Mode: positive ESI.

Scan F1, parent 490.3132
(490.3124,962) = C28H44NO6+ (precursor)
(472.3021,375) = C28H42NO5+ loss of H2O
(416.3128,99) = C26H42NO3+ loss of C2H2O3
(110.0955,999) = C7H12N+
(93.0691,49) = C7H9+
Call: The ion is C28H44NO6+. (p = 1.00). RT = 353 s

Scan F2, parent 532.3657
(515.3398,38)
(205.1421,42) = C10H21O4+
(191.1264,107) = C9H19O4+
(177.1109,118) = C8H17O4+
(161.1161,38)
(147.1005,247) = C7H15O3+
(145.0851,32)
(133.0850,587) = C6H13O3+
(103.0746,247) = C5H11O2+
(101.0591,95) = C5H9O2+
(89.0591,999) = C4H9O2+
(87.0435,107) = C4H7O2+
Call: Ion C24H54NO11+, likely [M+NH4]+ of C24H50O11; structure open. Likely class: Organooxygen compounds. (p = 0.97). RT = 329 s.
Chance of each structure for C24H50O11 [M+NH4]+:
  COCCOCCOCCOCCOCCOCCOCCOCCOCCOCCOC(C)C (11%)
  not listed (89%)

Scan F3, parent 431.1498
(431.1495,999) = C17H28NaO11+ (precursor)
(371.1289,590) = C15H24NaO9+ loss of C2H4O2
(177.1110,36) = C8H17O4+
(145.0848,20)
(134.0883,20)
(133.0850,134) = C6H13O3+
(117.0538,107) = C5H9O3+
(101.0590,28) = C5H9O2+
(90.0624,27)
(89.0591,272) = C4H9O2+
(87.0435,41) = C4H7O2+
Call: Ion C17H28NaO11+, likely [M+Na]+ of C17H28O11; structure open. Another ion of the same compound would help confirm this. (p = 0.93). RT = 328 s

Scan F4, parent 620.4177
(191.1264,95) = C9H19O4+
(177.1110,114) = C8H17O4+
(147.1006,207) = C7H15O3+
(133.0850,598) = C6H13O3+
(131.0694,37)
(103.0747,198) = C5H11O2+
(101.0591,94) = C5H9O2+
(89.0592,999) = C4H9O2+
(87.0435,135) = C4H7O2+
Call: Ion C28H62NO13+, likely [M+NH4]+ of C28H58O13; structure open. Likely class: Organooxygen compounds. (p = 0.97). RT = 339 s

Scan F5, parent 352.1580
(275.1105,197) = C12H19O7+ loss of C2H7NO2
(233.1004,207) = C10H17O6+
(159.0640,999) = C7H11O4+
(117.0537,175) = C5H9O3+
Call: The ion is C14H26NO9+. (p = 1.00). RT = 355 s

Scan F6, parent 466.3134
(466.3128,702) = C26H44NO6+ (precursor)
(448.3025,380) = C26H42NO5+ loss of H2O
(430.2924,414) = C26H40NO4+ loss of 2 H2O
(293.2092,98) = C18H29O3+
(275.1990,110) = C18H27O2+
(257.1884,66) = C18H25O+
(161.1315,38)
(156.1010,999) = C8H14NO2+
(145.1004,37)
(141.0901,125) = C8H13O2+
(138.0904,298) = C8H12NO+
(137.0953,44) = C9H13O+
(133.1003,42) = C10H13+
(119.0847,62) = C9H11+
(117.0538,115) = C5H9O3+
(113.0953,132) = C7H13O+
(110.0957,387) = C7H12N+
(103.0383,52) = C4H7O3+
(95.0849,103) = C7H11+
(93.0693,47) = C7H9+
(89.0591,42)
(81.0695,42) = C6H9+
Call: The ion is C26H44NO6+. (p = 0.98). RT = 349 s

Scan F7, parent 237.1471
(237.1467,999) = C14H21O3+ (precursor)
(219.1363,78) = C14H19O2+ loss of H2O
(181.0845,157) = C10H13O3+ loss of C4H8
(177.1260,86) = C12H17O+ loss of C2H4O2
(173.1312,25) = C13H17+ loss of CH2O2 + H2O
(163.0741,86) = C10H11O2+ loss of C4H10O
(161.0948,23) = C11H13O+ loss of C3H8O2
(159.1156,266) = C12H15+ loss of C2H6O3
(151.0742,22) = C9H11O2+ loss of C5H10O
(144.0922,20)
(139.0742,33) = C8H11O2+ loss of C6H10O
(137.0586,56) = C8H9O2+
(135.1156,20) = C10H15+
(135.0793,48) = C9H11O+
(133.1000,23) = C10H13+
(131.0845,31) = C10H11+
(121.0638,48) = C8H9O+
(119.0846,23) = C9H11+
(109.0639,40) = C7H9O+
(107.0847,22) = C8H11+
(99.0433,31) = C5H7O2+
(93.0692,31) = C7H9+
Call: The ion is C14H21O3+. (p = 1.00). RT = 351 s

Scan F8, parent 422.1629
(387.1260,110) = C17H23O10+ loss of H2O + NH3
(345.1158,49) = C15H21O9+ loss of C2H7NO2
(229.0692,131) = C10H13O6+
(159.0641,999) = C7H11O4+
(117.0538,674) = C5H9O3+
(113.0225,84) = C5H5O3+
(85.0279,30)
Call: Ion C17H28NO11+, likely [M+NH4]+ of C17H24O11; structure open. Likely class: Glycerolipids. (p = 0.93). RT = 354 s

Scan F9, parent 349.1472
(233.1005,119) = C10H17O6+
(191.0901,99) = C8H15O5+
(173.0798,130) = C8H13O4+
(159.0642,55) = C7H11O4+
(131.0694,38)
(117.0538,999) = C5H9O3+
(113.0589,134) = C6H9O2+
(85.0280,39)
(75.0438,56) = C3H7O2+
Call: Ion formula probably C15H25O9+. (p = 0.85). RT = 333 s

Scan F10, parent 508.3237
(508.3234,999) = C28H46NO7+ (precursor)
(490.3130,539) = C28H44NO6+ loss of H2O
(472.3024,155) = C28H42NO5+ loss of 2 H2O
(454.2925,22)
(434.3235,109) = C26H44NO4+ loss of C2H2O3
(416.3131,44) = C26H42NO3+ loss of C2H4O4
(150.1266,17)
(110.0956,559) = C7H12N+
(93.0692,33) = C7H9+
Call: The ion is C28H46NO7+. (p = 1.00). RT = 327 s

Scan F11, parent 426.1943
(391.1574,92) = C17H27O10+ loss of H2O + NH3
(349.1471,95) = C15H25O9+ loss of C2H7NO2
(289.1263,37)
(275.1107,243) = C12H19O7+
(233.1005,225) = C10H17O6+
(210.1475,57) = C12H20NO2+
(191.0901,60) = C8H15O5+
(173.0797,102) = C8H13O4+
(171.0640,41) = C8H11O4+
(159.0642,999) = C7H11O4+
(117.0538,641) = C5H9O3+
(113.0589,81) = C6H9O2+
(100.1114,40)
(96.0801,48)
Call: Ion C17H32NO11+, likely [M+NH4]+ of C17H28O11; structure open. (p = 1.00). RT = 334 s

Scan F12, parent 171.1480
(171.1479,999) = C9H19N2O+ (precursor)
(89.0703,684) = C3H9N2O+ loss of C6H10
(83.0850,111) = C6H11+ loss of C3H8N2O
Call: Ion C9H19N2O+, likely [M+H]+ of C9H18N2O; structure open. (p = 0.93). RT = 321 s.
Chance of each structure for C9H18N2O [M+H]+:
  2-amino-N-cyclohexylpropanamide, CC(N)C(=O)NC1CCCCC1 (8%)
  2-(methylamino)-N-(1-methylcyclopentyl)acetamide, CNCC(=O)NC1(C)CCCC1 (4%)
  1-Cyclohexyl-3-ethylurea, CCNC(=O)NC1CCCCC1 (4%)
  not listed (84%)

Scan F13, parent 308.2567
(308.2565,999) = C19H34NO2+ (precursor)
(240.1943,896) = C14H26NO2+ loss of C5H8
(238.1786,367) = C14H24NO2+ loss of C5H10
(184.1320,223) = C10H18NO2+
(172.1320,400) = C9H18NO2+
(170.1165,461) = C9H16NO2+
(166.1579,56) = C11H20N+
(152.1060,51) = C9H14NO+
(116.0698,409) = C5H10NO2+
(104.0699,639) = C4H10NO2+
(102.0543,99) = C4H8NO2+
(98.0594,140) = C5H8NO+
(87.0435,146) = C4H7O2+
(86.0595,66) = C4H8NO+
(84.0803,56) = C5H10N+
(84.0439,29)
Call: The ion is C19H34NO2+. (p = 1.00). RT = 346 s

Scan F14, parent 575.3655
(575.3652,999) = C32H51N2O7+ (precursor)
(557.3549,500) = C32H49N2O6+ loss of H2O
(539.3442,268) = C32H47N2O5+ loss of 2 H2O
(521.3334,42) = C32H45N2O4+ loss of 3 H2O
(244.1678,27) = C16H22NO+
Call: Ion formula probably C32H51N2O7+. (p = 0.63). RT = 343 s

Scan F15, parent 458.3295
(441.3031,183) = C21H45O9+ loss of NH3
(383.2618,67) = C18H39O8+ loss of C3H9NO
(325.2198,45) = C15H33O7+
(267.1779,40) = C12H27O6+
(263.1833,51)
(223.1524,44) = C10H23O5+
(219.1577,102) = C11H23O4+
(205.1420,215) = C10H21O4+
(191.1265,96) = C9H19O4+
(175.1317,43) = C9H19O3+
(161.1162,342) = C8H17O3+
(147.1006,451) = C7H15O3+
(145.0849,40)
(133.0850,248) = C6H13O3+
(117.0902,233) = C6H13O2+
(115.0746,118) = C6H11O2+
(103.0747,999) = C5H11O2+
(101.0953,37)
(101.0591,222) = C5H9O2+
(89.0592,899) = C4H9O2+
(87.0799,42) = C5H11O+
(87.0435,83) = C4H7O2+
Call: Ion C21H48NO9+, likely [M+NH4]+ of C21H44O9; structure open. Likely class: Organooxygen compounds. (p = 0.92). RT = 336 s

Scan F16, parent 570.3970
(552.3869,999) = C31H54NO7+ loss of H2O
(534.3764,497) = C31H52NO6+ loss of 2 H2O
(516.3651,155) = C31H50NO5+ loss of 3 H2O
(498.3547,56) = C31H48NO4+ loss of H8O4
(478.3495,79) = C28H48NO5+ loss of C3H8O3
(460.3392,80) = C28H46NO4+
(442.3277,44) = C28H44NO3+
(378.2615,50) = C22H36NO4+
(376.3033,48) = C20H42NO5+
(370.2559,48) = C20H36NO5+
(332.2781,70) = C18H38NO4+
(312.2149,347) = C17H30NO4+
(294.2047,107) = C17H28NO3+
(238.1787,100) = C14H24NO2+
(210.1473,40)
(156.1010,165) = C8H14NO2+
(133.0849,119)
(110.0959,40)
(95.0849,99) = C7H11+
(89.0592,204)
(87.0436,110) = C4H7O2+
(81.0696,41) = C6H9+
Call: Ion C31H56NO8+, likely [M+H]+ of C31H55NO8; structure open. (p = 0.93). RT = 348 s

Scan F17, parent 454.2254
(412.3018,156)
(403.7865,218)
(391.1570,198) = C17H27O10+ loss of C2H9NO
(340.2580,173)
(331.7446,266)
(326.2773,186)
(275.1103,328) = C12H19O7+
(233.1006,359) = C10H17O6+
(227.1736,194)
(210.1476,914) = C12H20NO2+
(209.1641,277)
(182.1525,367) = C11H20NO+
(159.0643,999) = C7H11O4+
(133.0851,287) = C6H13O3+
(128.0697,206)
(117.0539,729) = C5H9O3+
(111.0432,216) = C6H7O2+
(100.1113,427)
(96.0802,206)
(89.0591,558) = C4H9O2+
(87.0435,180) = C4H7O2+
(85.0643,262) = C5H9O+
Call: The ion is C19H36NO11+. (p = 0.98). RT = 332 s

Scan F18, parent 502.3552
(485.3304,57)
(210.1478,51) = C12H20NO2+
(205.1421,63) = C10H21O4+
(191.1265,134) = C9H19O4+
(177.1109,106) = C8H17O4+
(175.1318,39)
(161.1164,94) = C8H17O3+
(147.1006,288) = C7H15O3+
(133.0851,632) = C6H13O3+
(117.0902,107) = C6H13O2+
(115.0745,47) = C6H11O2+
(107.0696,32)
(103.0747,324) = C5H11O2+
(101.0591,107) = C5H9O2+
(89.0592,999) = C4H9O2+
(87.0436,84) = C4H7O2+
Call: Ion C23H52NO10+, likely [M+NH4]+ of C23H48O10; structure open. Likely class: Organooxygen compounds. (p = 0.96). RT = 354 s

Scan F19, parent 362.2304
(362.2302,999) = C21H32NO4+ (precursor)
(344.2202,414) = C21H30NO3+ loss of H2O
(206.1526,259) = C13H20NO+
(192.1366,104) = C12H18NO+
(189.0898,110) = C12H13O2+
(180.1371,116) = C11H18NO+
(178.1215,369) = C11H16NO+
(174.1266,136) = C12H16N+
(162.1266,186) = C11H16N+
(161.0950,131) = C11H13O+
(154.1216,109) = C9H16NO+
(150.1267,150) = C10H16N+
(149.0951,115) = C10H13O+
(147.0794,124) = C10H11O+
(136.1112,362) = C9H14N+
(124.1112,107) = C8H14N+
(121.1003,144) = C9H13+
(119.0848,155) = C9H11+
(111.0797,146) = C7H11O+
(107.0848,173) = C8H11+
(95.0849,134) = C7H11+
(93.0693,353) = C7H9+
Call: Ion C21H32NO4+, likely [M+H]+ of C21H31NO4; structure open. (p = 0.83). RT = 349 s

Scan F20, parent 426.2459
(426.2459,395) = C22H36NO7+ (precursor)
(408.2350,615) = C22H34NO6+ loss of H2O
(295.1519,61) = C16H23O5+
(277.1414,112) = C16H21O4+
(249.1468,108) = C15H21O3+
(231.1363,112) = C15H19O2+
(189.1259,67) = C13H17O+
(184.0955,156) = C9H14NO3+
(171.1154,51) = C13H15+
(166.0850,55) = C9H12NO2+
(161.1313,70) = C12H17+
(159.0643,59) = C7H11O4+
(122.0591,58) = C7H8NO+
(114.0905,152) = C6H12NO+
(114.0542,78) = C5H8NO2+
(109.0640,72) = C7H9O+
(97.0641,139) = C6H9O+
(96.0801,999) = C6H10N+
(95.0484,79) = C6H7O+
(94.0645,122) = C6H8N+
(83.0851,62) = C6H11+
(79.0538,100) = C6H7+
Call: The ion is C22H36NO7+. (p = 0.93). RT = 354 s

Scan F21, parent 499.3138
(499.3133,142) = C29H43N2O5+ (precursor)
(482.2868,47) = C29H40NO5+ loss of NH3
(464.2760,52) = C29H38NO4+ loss of H2O + NH3
(294.1310,45) = C15H20NO5+
(194.0799,999) = C10H12NO3+
(159.1160,36)
(150.0904,183) = C9H12NO+
(145.1004,53) = C11H13+
(143.0847,36)
(133.1001,39)
(119.0849,53) = C9H11+
(117.0538,73) = C5H9O3+
(108.0801,624) = C7H10N+
(107.0848,69) = C8H11+
(105.0692,55) = C8H9+
(95.0849,64) = C7H11+
(93.0693,80) = C7H9+
(91.0536,36)
(89.0592,56)
(82.0647,55) = C5H8N+
(81.0694,50) = C6H9+
(79.0539,276) = C6H7+
Call: Ion formula probably C29H43N2O5+. (p = 0.82). RT = 352 s

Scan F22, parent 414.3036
(414.3012,252) = C19H44NO8+ (precursor)
(397.2772,243) = C19H41O8+ loss of NH3
(263.1837,45)
(237.1680,30)
(223.1525,38)
(219.1578,96) = C11H23O4+
(211.1507,30)
(210.1480,67) = C12H20NO2+
(205.1421,174) = C10H21O4+
(175.1317,108) = C9H19O3+
(161.1162,325) = C8H17O3+
(147.1006,442) = C7H15O3+
(117.0902,332) = C6H13O2+
(115.0746,66) = C6H11O2+
(114.0908,40)
(103.0747,999) = C5H11O2+
(101.0591,184) = C5H9O2+
(100.1115,52)
(99.0798,31)
(89.0592,615) = C4H9O2+
(87.0436,49) = C4H7O2+
(85.0645,45) = C5H9O+
Call: Ion C19H44NO8+, likely [M+NH4]+ of C19H40O8; structure open. (p = 0.92). RT = 333 s

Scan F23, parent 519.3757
(519.3759,999) = C30H51N2O5+ (precursor)
(501.3655,139) = C30H49N2O4+ loss of H2O
(483.3553,18) = C30H47N2O3+ loss of 2 H2O
(460.3402,7)
(459.3537,6)
(442.3286,78) = C28H44NO3+ loss of C2H7NO2
(424.3181,10) = C28H42NO2+ loss of C2H9NO3
(264.2304,168) = C17H30NO+
(246.2200,106) = C17H28N+
(238.1422,9) = C13H20NO3+
(220.1318,7) = C13H18NO2+
(196.1320,11) = C11H18NO2+
(178.1215,9) = C11H16NO+
(166.1216,11) = C10H16NO+
(161.0949,6)
(140.1060,14) = C8H14NO+
(133.1004,6)
(122.0957,5)
(119.0847,8) = C9H11+
(107.0848,7)
(96.0801,12) = C6H10N+
Call: The ion is C30H51N2O5+. (p = 1.00). RT = 355 s

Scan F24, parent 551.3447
(551.3468,965) = C33H47N2O5+ (precursor)
(507.3551,999) = C32H47N2O3+ loss of CO2
(489.3447,396) = C32H45N2O2+ loss of CH2O3
(322.2510,96) = C23H32N+
(286.2148,33)
(245.1759,243) = C16H23NO+•
(230.1527,91) = C15H20NO+
(217.1813,160) = C15H23N+•
(216.1734,135) = C15H22N+
(202.1577,239) = C14H20N+
Call: Level 4: C33H47N2O5+. RT = 343 s

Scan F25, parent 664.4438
(628.3782,32)
(191.1264,72) = C9H19O4+
(177.1109,199) = C8H17O4+
(147.1005,118) = C7H15O3+
(133.0851,718) = C6H13O3+
(131.0695,50) = C6H11O3+
(103.0747,109) = C5H11O2+
(101.0591,68) = C5H9O2+
(89.0592,999) = C4H9O2+
(87.0436,147) = C4H7O2+
Call: Ion C30H66NO14+, likely [M+NH4]+ of C30H62O14; structure open. Likely class: Organooxygen compounds. (p = 0.96). RT = 351 s

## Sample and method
Source given for the study: environmental samples
Mass spectrometer: Q Exactive
Material: sea spray aerosol
Setting: BEAST 2018 mesocosm experiment
Bloom: 2
Time: time point A
Study: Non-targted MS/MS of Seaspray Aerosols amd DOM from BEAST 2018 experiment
